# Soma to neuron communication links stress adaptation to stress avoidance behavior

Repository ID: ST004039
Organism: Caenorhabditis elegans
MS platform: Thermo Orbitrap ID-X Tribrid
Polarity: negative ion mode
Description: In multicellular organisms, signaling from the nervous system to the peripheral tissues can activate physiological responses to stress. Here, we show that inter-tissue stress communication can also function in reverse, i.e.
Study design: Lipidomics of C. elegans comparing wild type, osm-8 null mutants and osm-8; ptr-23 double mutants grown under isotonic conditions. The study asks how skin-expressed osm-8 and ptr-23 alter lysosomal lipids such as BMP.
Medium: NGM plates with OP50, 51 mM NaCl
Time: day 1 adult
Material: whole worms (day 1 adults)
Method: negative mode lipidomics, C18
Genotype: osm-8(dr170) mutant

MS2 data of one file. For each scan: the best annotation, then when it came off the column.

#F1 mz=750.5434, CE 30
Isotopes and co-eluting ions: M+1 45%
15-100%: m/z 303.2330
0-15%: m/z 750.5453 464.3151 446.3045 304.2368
Ion C43H77NO7P-, likely [M-H]- of C43H78NO7P; structure open. Confidence 0.99. Elutes at 14.7 min.
Fragment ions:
- 303.2330 = C20H31O2-
- 446.3045 = C23H45NO5P-
- 464.3151 = C23H47NO6P-
- 750.5453 = C43H77NO7P- (precursor)

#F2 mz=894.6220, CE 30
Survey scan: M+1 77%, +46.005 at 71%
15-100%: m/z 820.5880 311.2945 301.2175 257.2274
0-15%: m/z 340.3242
[M+CH3COO]- of PC 20:0_20:5, C48H86NO8P (rule-based lipid annotation). Elutes at 14.4 min.
Fragment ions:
- 257.2274 = C19H29-
- 301.2175 = C20H29O2-
- 311.2945 = C20H39O2-
- 820.5880 = C47H83NO8P- (C3H6O2 lost)

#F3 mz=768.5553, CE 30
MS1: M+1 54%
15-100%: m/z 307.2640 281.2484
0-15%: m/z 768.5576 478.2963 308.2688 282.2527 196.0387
Lipid: PE 18:1_20:2 (C43H80NO8P, [M-H]-). Elutes at 14.3 min.
Fragment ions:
- 196.0387 = C5H11NO5P-
- 281.2484 = C18H33O2-
- 307.2640 = C20H35O2-
- 768.5576 = C43H79NO8P- (precursor)

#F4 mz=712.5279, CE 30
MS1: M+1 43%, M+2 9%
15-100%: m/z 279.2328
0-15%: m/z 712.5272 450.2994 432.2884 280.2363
Ion C40H75NO7P-, likely [M-H]- of C40H76NO7P; structure open. Confidence 0.99. Elutes at 14.5 min.
Fragment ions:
- 279.2328 = C18H31O2-
- 432.2884 = C22H43NO5P-
- 450.2994 = C22H45NO6P-
- 712.5272 = C40H75NO7P- (precursor)

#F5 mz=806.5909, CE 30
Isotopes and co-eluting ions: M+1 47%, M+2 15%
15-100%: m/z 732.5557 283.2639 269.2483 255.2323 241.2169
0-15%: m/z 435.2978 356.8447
Level 3: PC 33:0 | C41H82NO8P | [M+CH3COO]-. Elutes at 13.9 min.
Fragment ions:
- 241.2169 = C15H29O2-
- 255.2323 = C16H31O2-
- 269.2483 = C17H33O2-
- 283.2639 = C18H35O2-
- 732.5557 = C40H79NO8P- (C3H6O2 lost)

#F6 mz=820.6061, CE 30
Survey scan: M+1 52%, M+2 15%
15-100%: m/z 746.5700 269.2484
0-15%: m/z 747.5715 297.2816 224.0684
[M+CH3COO]- of PC 17:0_17:0, C42H84NO8P (rule-based lipid annotation). Elutes at 14.6 min.
Fragment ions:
- 224.0684 = C7H15NO5P-
- 269.2484 = C17H33O2-
- 746.5700 = C41H81NO8P- (C3H6O2 lost)

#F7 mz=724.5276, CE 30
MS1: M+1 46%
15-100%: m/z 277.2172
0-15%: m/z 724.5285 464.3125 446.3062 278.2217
Lipid PE O-36:4 (C41H76NO7P, [M-H]-); chains and positions are not fixed. Confidence 0.90. Elutes at 14.4 min.
Fragment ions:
- 277.2172 = C18H29O2-
- 724.5285 = C41H75NO7P- (precursor)

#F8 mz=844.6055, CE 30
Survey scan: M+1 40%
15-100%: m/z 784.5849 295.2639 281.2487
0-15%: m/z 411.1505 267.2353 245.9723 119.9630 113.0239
Lipid: PC 18:1_19:1 (C45H86NO8P, [M+HCOO]-). Elutes at 14.8 min.
Fragment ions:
- 113.0239 = C5H5O3-
- 281.2487 = C18H33O2-
- 295.2639 = C19H35O2-
- 784.5849 = C44H83NO8P- (C2H4O2 lost)

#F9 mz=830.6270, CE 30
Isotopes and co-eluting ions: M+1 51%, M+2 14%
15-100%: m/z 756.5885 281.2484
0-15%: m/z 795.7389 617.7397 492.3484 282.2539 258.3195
Ion C46H89NO9P-, likely [M+CH3COO]- of C44H86NO7P; structure open. Confidence 0.93. Elutes at 14.7 min.
Fragment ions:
- 281.2484 = C18H33O2-

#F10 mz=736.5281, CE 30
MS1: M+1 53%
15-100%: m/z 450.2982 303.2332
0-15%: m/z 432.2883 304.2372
Ion C42H75NO7P-, likely [M-H]- of C42H76NO7P; structure open. Confidence 0.98. Elutes at 14.2 min.
Fragment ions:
- 303.2332 = C20H31O2-
- 432.2883 = C22H43NO5P-
- 450.2982 = C22H45NO6P-

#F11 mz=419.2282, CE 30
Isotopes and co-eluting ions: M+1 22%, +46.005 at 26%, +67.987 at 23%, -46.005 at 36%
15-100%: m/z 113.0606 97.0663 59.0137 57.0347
Ion formula C20H35O9-; adduct and structure open. Confidence 0.94. Elutes at 14.7 min.
Fragment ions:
- 57.0347 = C3H5O-
- 59.0137 = C2H3O2-
- 97.0663 = C6H9O-
- 113.0606 = C6H9O2-

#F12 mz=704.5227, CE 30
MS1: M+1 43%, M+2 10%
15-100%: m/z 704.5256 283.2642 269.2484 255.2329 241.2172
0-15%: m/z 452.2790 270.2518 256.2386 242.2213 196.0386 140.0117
Fragments are those of a phosphatidylethanolamine. Mass fits PE 33:0, C38H76NO8P, as [M-H]-. Elutes at 14.6 min.
Fragment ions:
- 140.0117 = C2H7NO4P-
- 196.0386 = C5H11NO5P-
- 241.2172 = C15H29O2-
- 255.2329 = C16H31O2-
- 269.2484 = C17H33O2-
- 283.2642 = C18H35O2-
- 452.2790 = C21H43NO7P-
- 704.5256 = C38H75NO8P- (precursor)

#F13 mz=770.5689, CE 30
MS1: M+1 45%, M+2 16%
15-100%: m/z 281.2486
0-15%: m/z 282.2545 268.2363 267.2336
Ion C43H81NO8P-, likely [M-H]- of C43H82NO8P; structure open. Confidence 0.94. Elutes at 13.9 min.
Fragment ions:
- 267.2336 = C17H31O2-
- 281.2486 = C18H33O2-

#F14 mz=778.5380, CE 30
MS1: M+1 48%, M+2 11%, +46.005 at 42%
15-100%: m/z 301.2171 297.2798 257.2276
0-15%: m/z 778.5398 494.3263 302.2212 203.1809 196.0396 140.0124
PE 19:0_20:5, C44H78NO8P, [M-H]-; phosphatidylethanolamine by its class-specific fragments. Elutes at 13.9 min.
Fragment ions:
- 140.0124 = C2H7NO4P-
- 203.1809 = C15H23-
- 257.2276 = C19H29-
- 297.2798 = C19H37O2-
- 301.2171 = C20H29O2-
- 494.3263 = C24H49NO7P-
- 778.5398 = C44H77NO8P- (precursor)

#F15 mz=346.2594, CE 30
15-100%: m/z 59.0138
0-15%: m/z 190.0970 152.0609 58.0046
Ion formula C18H36NO5-; adduct and structure open. Confidence 0.97. Elutes at 14.3 min.
Fragment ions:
- 59.0138 = C2H3O2-

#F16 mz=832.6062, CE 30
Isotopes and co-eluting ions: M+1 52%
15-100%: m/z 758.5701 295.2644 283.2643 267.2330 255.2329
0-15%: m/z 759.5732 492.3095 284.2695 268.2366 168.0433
Head-group and chain ions give phosphatidylcholine: PC 17:1_18:0, C43H84NO8P, [M+CH3COO]-. Elutes at 14.8 min.
Fragment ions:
- 168.0433 = C4H11NO4P-
- 255.2329 = C16H31O2-
- 267.2330 = C17H31O2-
- 283.2643 = C18H35O2-
- 295.2644 = C19H35O2-
- 492.3095 = C24H47NO7P-
- 758.5701 = C42H81NO8P- (C3H6O2 lost)

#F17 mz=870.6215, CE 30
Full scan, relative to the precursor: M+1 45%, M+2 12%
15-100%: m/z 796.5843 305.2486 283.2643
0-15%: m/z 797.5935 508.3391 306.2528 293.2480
Fragments are those of a phosphatidylcholine. Mass fits PC 18:0_20:3, C46H86NO8P, as [M+CH3COO]-. Double-bond positions are not determined. Elutes at 14.5 min.
Fragment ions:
- 283.2643 = C18H35O2-
- 293.2480 = C19H33O2-
- 305.2486 = C20H33O2-
- 796.5843 = C45H83NO8P- (C3H6O2 lost)

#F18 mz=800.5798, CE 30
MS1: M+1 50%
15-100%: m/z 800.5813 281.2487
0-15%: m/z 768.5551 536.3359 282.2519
Ion C44H83NO9P-, likely [M-H]- of C44H84NO9P; structure open. Confidence 0.95. Elutes at 14.4 min.
Fragment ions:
- 281.2487 = C18H33O2-
- 536.3359 = C26H51NO8P-
- 768.5551 = C43H79NO8P- (CH4O lost)
- 800.5813 = C44H83NO9P- (precursor)

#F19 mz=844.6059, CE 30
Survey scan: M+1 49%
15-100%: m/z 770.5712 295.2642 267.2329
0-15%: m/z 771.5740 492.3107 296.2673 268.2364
Fragments are those of a phosphatidylcholine. Mass fits PC 17:1_19:1, C44H84NO8P, as [M+CH3COO]-. Chain lengths come from the fragments; sn-positions and double-bond positions are open. Elutes at 14.2 min.
Fragment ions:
- 267.2329 = C17H31O2-
- 295.2642 = C19H35O2-
- 492.3107 = C24H47NO7P-
- 770.5712 = C43H81NO8P- (C3H6O2 lost)
